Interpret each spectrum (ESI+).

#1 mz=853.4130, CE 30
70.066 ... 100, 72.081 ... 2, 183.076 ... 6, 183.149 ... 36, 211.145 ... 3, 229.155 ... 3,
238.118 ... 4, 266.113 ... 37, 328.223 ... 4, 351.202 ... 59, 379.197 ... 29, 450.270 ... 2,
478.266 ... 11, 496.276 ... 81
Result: Unassigned.

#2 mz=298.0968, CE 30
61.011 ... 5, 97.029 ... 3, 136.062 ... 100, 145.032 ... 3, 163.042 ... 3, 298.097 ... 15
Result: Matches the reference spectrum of 5'-methylthioadenosine. Formula C11H15N5O3S, ion [M+H]+, structure CSCC1OC(n2cnc3c(N)ncnc32)C(O)C1O. A positional isomer or stereoisomer could give the same spectrum. Belongs to Nucleosides, nucleotides, and analogues > 5-deoxyribonucleosides. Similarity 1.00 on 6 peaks.
Annotated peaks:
  61.011 C2H5S+
  97.029 C5H5O2+
  136.062 C5H6N5+ protonated adenine
  145.032 C6H9O2S+
  163.042 C6H11O3S+ (piece *C1OC(CSC)C(O)C1O)
  298.097 C11H16N5O3S+ (precursor)

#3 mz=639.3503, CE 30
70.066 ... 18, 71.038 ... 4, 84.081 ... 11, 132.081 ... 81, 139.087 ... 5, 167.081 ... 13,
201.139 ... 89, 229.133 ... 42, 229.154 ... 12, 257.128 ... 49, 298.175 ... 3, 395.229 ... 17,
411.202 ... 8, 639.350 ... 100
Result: C33H47N6O7+; most likely C33H46N6O7 as [M+H]+. No structure assigned.
Annotated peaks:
  70.066 C4H8N+
  84.081 C5H10N+
  132.081 C9H10N+
  139.087 C7H11N2O+
  167.081 C8H11N2O2+
  201.139 C13H17N2+
  229.133 C14H17N2O+
  257.128 C15H17N2O2+
  395.229 C19H31N4O5+
  411.202 C22H27N4O4+
  639.350 C33H47N6O7+ (precursor)

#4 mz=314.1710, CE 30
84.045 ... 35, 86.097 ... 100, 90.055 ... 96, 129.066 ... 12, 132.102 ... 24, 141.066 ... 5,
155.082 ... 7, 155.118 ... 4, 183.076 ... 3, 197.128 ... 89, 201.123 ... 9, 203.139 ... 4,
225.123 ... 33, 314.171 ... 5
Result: Composition C14H24N3O5+; not identified further.
Annotated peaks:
  84.045 C4H6NO+
  86.097 C5H12N+
  90.055 C3H8NO2+
  129.066 C5H9N2O2+
  132.102 C6H14NO2+
  141.066 C6H9N2O2+
  155.082 C7H11N2O2+
  197.128 C10H17N2O2+
  201.123 C9H17N2O3+
  203.139 C9H19N2O3+
  225.123 C11H17N2O3+ loss of C3H7NO2
  314.171 C14H24N3O5+ (precursor)

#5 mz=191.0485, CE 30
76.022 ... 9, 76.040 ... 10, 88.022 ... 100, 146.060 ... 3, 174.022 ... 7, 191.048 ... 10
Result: C6H11N2O3S+; most likely C6H10N2O3S as [M+H]+. No structure assigned. Class: Carboxylic acids and derivatives.
Annotated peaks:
  76.022 C2H6NS+
  76.040 C2H6NO2+
  88.022 C3H6NS+
  174.022 C6H8NO3S+ loss of NH3
  191.048 C6H11N2O3S+ (precursor)
Candidates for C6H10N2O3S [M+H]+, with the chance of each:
  2-[[(4R)-1,3-thiazolidine-4-carbonyl]amino]acetic acid, O=C(O)CNC(=O)C1CSCN1 (in silico) 0.19
  something else 0.81

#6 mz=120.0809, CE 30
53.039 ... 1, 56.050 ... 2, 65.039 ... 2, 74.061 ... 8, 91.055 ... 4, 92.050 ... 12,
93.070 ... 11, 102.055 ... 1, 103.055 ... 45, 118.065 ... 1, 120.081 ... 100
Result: Composition C8H10N+; not identified further.
Annotated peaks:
  56.050 C3H6N+ loss of C5H4
  65.039 C5H5+ loss of C3H5N
  91.055 C7H7+ loss of CH3N
  92.050 C6H6N+ loss of C2H4
  93.070 C7H9+ loss of HCN
  103.055 C8H7+ loss of NH3
  120.081 C8H10N+ (precursor)

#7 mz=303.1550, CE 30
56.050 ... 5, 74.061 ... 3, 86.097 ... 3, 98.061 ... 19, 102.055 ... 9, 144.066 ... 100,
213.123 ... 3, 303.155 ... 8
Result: C13H23N2O6+; most likely C13H22N2O6 as [M+H]+. No structure assigned. Class: Carboxylic acids and derivatives.
Annotated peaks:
  56.050 C3H6N+
  98.061 C5H8NO+
  102.055 C4H8NO2+
  144.066 C6H10NO3+
  303.155 C13H23N2O6+ (precursor)

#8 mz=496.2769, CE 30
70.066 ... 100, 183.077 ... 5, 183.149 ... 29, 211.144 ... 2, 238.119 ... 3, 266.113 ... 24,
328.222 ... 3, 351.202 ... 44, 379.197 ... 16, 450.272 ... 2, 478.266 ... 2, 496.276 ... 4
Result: C23H38N5O7+; most likely C23H37N5O7 as [M+H]+. No structure assigned. Class: Polypeptides.
Annotated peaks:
  70.066 C4H8N+
  183.077 C8H11N2O3+
  183.149 C10H19N2O+
  266.113 C12H16N3O4+
  351.202 C17H27N4O4+
  379.197 C18H27N4O5+
  496.276 C23H38N5O7+ (precursor)
Candidates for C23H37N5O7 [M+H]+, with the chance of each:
  CCC(C)C(NC(=O)C1CCCN1C(=O)CNC(=O)C1CCC(=O)N1)C(=O)NC(C(=O)O)C(C)C (in silico) 0.08
  CC(C)CC(NC(=O)C1CCCN1C(=O)CNC(=O)C1CCC(=O)N1)C(=O)NC(C(=O)O)C(C)C (in silico) 0.06
  something else 0.86

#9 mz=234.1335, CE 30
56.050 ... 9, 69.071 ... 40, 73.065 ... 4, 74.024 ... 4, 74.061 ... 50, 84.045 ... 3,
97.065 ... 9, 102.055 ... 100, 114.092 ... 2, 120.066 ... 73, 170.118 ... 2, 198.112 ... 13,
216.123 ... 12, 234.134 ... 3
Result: C10H20NO5+; most likely C10H19NO5 as [M+H]+. No structure assigned. Class: Carboxylic acids and derivatives.
Annotated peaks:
  56.050 C3H6N+
  69.071 C5H9+
  73.065 C4H9O+
  74.024 C2H4NO2+
  74.061 C3H8NO+
  97.065 C6H9O+
  102.055 C4H8NO2+
  120.066 C4H10NO3+
  198.112 C10H16NO3+ loss of 2 H2O
  216.123 C10H18NO4+ loss of H2O
  234.134 C10H20NO5+ (precursor)
Candidates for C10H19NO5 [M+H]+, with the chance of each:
  CC(O)C(NC(=O)CCCCCO)C(=O)O (in silico) 0.11
  CCCC(O)CC(=O)NC(C(=O)O)C(C)O (in silico) 0.05
  something else 0.84

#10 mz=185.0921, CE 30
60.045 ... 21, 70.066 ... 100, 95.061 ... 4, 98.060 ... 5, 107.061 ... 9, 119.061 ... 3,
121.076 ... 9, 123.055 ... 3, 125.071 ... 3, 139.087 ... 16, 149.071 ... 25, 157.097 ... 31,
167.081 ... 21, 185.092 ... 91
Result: C8H13N2O3+; most likely C8H12N2O3 as [M+H]+. No structure assigned. Class: Carboxylic acids and derivatives.
Annotated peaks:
  60.045 C2H6NO+
  70.066 C4H8N+
  98.060 C5H8NO+ loss of C3H5NO2
  107.061 C6H7N2+ loss of C2H6O3
  121.076 C7H9N2+ loss of CH2O2 + H2O
  139.087 C7H11N2O+ loss of CH2O2
  149.071 C8H9N2O+ loss of 2 H2O
  157.097 C7H13N2O2+ loss of CO
  167.081 C8H11N2O2+ loss of H2O
  185.092 C8H13N2O3+ (precursor)
Candidates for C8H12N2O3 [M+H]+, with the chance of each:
  O=C1NC(CO)C(=O)N2CCCC12 0.41
  O=C1C(CO)NC(=O)N2CCCC12 0.03
  something else 0.56

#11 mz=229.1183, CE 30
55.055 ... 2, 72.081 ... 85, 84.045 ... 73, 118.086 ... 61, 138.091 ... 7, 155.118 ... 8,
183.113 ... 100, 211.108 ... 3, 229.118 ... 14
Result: Composition C10H17N2O4+; not identified further. Class: Carboxylic acids and derivatives.
Annotated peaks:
  72.081 C4H10N+
  84.045 C4H6NO+
  118.086 C5H12NO2+
  138.091 C8H12NO+ loss of C2H5NO3
  155.118 C8H15N2O+ loss of C2H2O3
  183.113 C9H15N2O2+ loss of CH2O2
  229.118 C10H17N2O4+ (precursor)

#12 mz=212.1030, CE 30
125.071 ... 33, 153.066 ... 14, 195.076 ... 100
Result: C9H14N3O3+; most likely C9H13N3O3 as [M+H]+. No structure assigned. Class: Carboxylic acids and derivatives.
Annotated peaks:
  125.071 C6H9N2O+ loss of C3H5NO2
  153.066 C7H9N2O2+ loss of C2H5NO
  195.076 C9H11N2O3+ loss of NH3
Candidates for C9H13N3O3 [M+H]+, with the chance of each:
  NC(=O)CC1NC(=O)C2CCCN2C1=O (in silico) 0.21
  something else 0.79

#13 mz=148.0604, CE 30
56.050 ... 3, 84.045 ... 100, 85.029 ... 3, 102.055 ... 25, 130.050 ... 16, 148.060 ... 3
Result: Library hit: glutamic acid; C5H9NO4; [M+H]+; NC(CCC(=O)O)C(=O)O. (Organic acids and derivatives / Carboxylic acids and derivatives). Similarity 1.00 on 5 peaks.
Annotated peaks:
  56.050 C3H6N+ loss of C2H4O4
  84.045 C4H6NO+ loss of CH2O2 + H2O
  85.029 C4H5O2+ loss of CH5NO2
  102.055 C4H8NO2+ loss of CH2O2
  130.050 C5H8NO3+ loss of H2O
  148.060 C5H10NO4+ (precursor)

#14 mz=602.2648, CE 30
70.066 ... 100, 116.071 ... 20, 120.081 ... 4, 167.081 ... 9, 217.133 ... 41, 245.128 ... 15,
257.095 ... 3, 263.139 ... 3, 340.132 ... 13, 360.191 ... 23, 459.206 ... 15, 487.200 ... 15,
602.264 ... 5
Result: C29H40N5O7S+; most likely C29H39N5O7S as [M+H]+. No structure assigned. Class: Polypeptides.
Annotated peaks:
  70.066 C4H8N+
  116.071 C5H10NO2+
  167.081 C8H11N2O2+
  217.133 C13H17N2O+
  245.128 C14H17N2O2+
  340.132 C15H22N3O4S+
  459.206 C23H31N4O4S+
  487.200 C24H31N4O5S+
  602.264 C29H40N5O7S+ (precursor)
Candidates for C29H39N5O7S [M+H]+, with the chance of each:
  CSCCC(NC(=O)C1CCC(=O)N1)C(=O)N1CCCC1C(=O)NC(Cc1ccccc1)C(=O)N1CCCC1C(=O)O (in silico) 0.21
  something else 0.79

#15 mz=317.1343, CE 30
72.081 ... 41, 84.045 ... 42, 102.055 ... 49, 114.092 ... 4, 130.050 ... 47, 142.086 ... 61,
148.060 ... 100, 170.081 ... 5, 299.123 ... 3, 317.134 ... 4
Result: Composition C13H21N2O7+; not identified further. Class: Carboxylic acids and derivatives.
Annotated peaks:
  72.081 C4H10N+
  84.045 C4H6NO+
  102.055 C4H8NO2+
  130.050 C5H8NO3+
  142.086 C7H12NO2+
  148.060 C5H10NO4+
  170.081 C8H12NO3+
  317.134 C13H21N2O7+ (precursor)

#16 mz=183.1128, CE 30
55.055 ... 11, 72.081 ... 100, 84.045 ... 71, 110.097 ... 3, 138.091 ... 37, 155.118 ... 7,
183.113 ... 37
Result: Composition C9H15N2O2+; not identified further. Class: Carboxylic acids and derivatives. Possibly formed in the source.
Annotated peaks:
  55.055 C4H7+
  72.081 C4H10N+
  84.045 C4H6NO+ loss of C5H9NO
  138.091 C8H12NO+ loss of CH3NO
  155.118 C8H15N2O+ loss of CO
  183.113 C9H15N2O2+ (precursor)

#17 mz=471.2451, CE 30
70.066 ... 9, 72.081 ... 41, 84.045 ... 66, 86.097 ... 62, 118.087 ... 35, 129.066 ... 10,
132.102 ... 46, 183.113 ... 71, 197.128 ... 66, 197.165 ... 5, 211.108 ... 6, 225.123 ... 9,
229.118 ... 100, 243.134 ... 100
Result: Composition C21H35N4O8+; not identified further.
Annotated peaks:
  70.066 C4H8N+
  72.081 C4H10N+
  84.045 C4H6NO+
  86.097 C5H12N+
  118.087 C5H12NO2+
  129.066 C5H9N2O2+
  132.102 C6H14NO2+
  183.113 C9H15N2O2+
  197.128 C10H17N2O2+
  197.165 C11H21N2O+
  211.108 C10H15N2O3+
  225.123 C11H17N2O3+
  229.118 C10H17N2O4+
  243.134 C11H19N2O4+

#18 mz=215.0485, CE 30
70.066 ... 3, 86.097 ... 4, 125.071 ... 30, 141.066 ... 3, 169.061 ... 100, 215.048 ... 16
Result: Best ion formula, uncertain: C8H11N2O3S+.
Annotated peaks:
  125.071 C6H9N2O+ loss of C2H2O2S
  169.061 C7H9N2O3+ loss of CH2S
  215.048 C8H11N2O3S+ (precursor)

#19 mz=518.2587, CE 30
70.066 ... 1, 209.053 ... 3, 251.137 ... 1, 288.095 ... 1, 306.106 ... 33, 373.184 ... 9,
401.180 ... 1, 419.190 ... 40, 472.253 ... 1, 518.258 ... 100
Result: C23H37N5NaO7+; most likely C23H37N5O7 as [M+Na]+. No structure assigned. Class: Polypeptides.
Annotated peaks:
  209.053 C7H10N2NaO4+
  373.184 C17H26N4NaO4+
  419.190 C18H28N4NaO6+ loss of C5H9NO
  518.258 C23H37N5NaO7+ (precursor)
Candidates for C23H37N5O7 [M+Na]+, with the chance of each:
  CCC(C)C(NC(=O)C1CCCN1C(=O)CNC(=O)C1CCC(=O)N1)C(=O)NC(C(=O)O)C(C)C (in silico) 0.15
  CC(C)CC(NC(=O)C1CCCN1C(=O)CNC(=O)C1CCC(=O)N1)C(=O)NC(C(=O)O)C(C)C (in silico) 0.07
  something else 0.78

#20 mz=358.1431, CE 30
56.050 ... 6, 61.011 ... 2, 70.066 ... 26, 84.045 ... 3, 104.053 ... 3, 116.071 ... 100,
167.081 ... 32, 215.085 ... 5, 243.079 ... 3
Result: C15H24N3O5S+; most likely C15H23N3O5S as [M+H]+. No structure assigned.
Annotated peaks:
  56.050 C3H6N+
  70.066 C4H8N+
  116.071 C5H10NO2+
  167.081 C8H11N2O2+
  215.085 C9H15N2O2S+
Candidates, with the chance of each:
  CSCCC(NC(=O)C1CCC(=O)N1)C(=O)N1CCCC1C(=O)O as [M+H]+ (in silico) 0.20
  Glu-Met-Pro, CSCCC(NC(=O)C(N)CCC(=O)O)C(=O)N1CCCC1C(=O)O as [M+H-H2O]+ 0.05
  something else 0.75
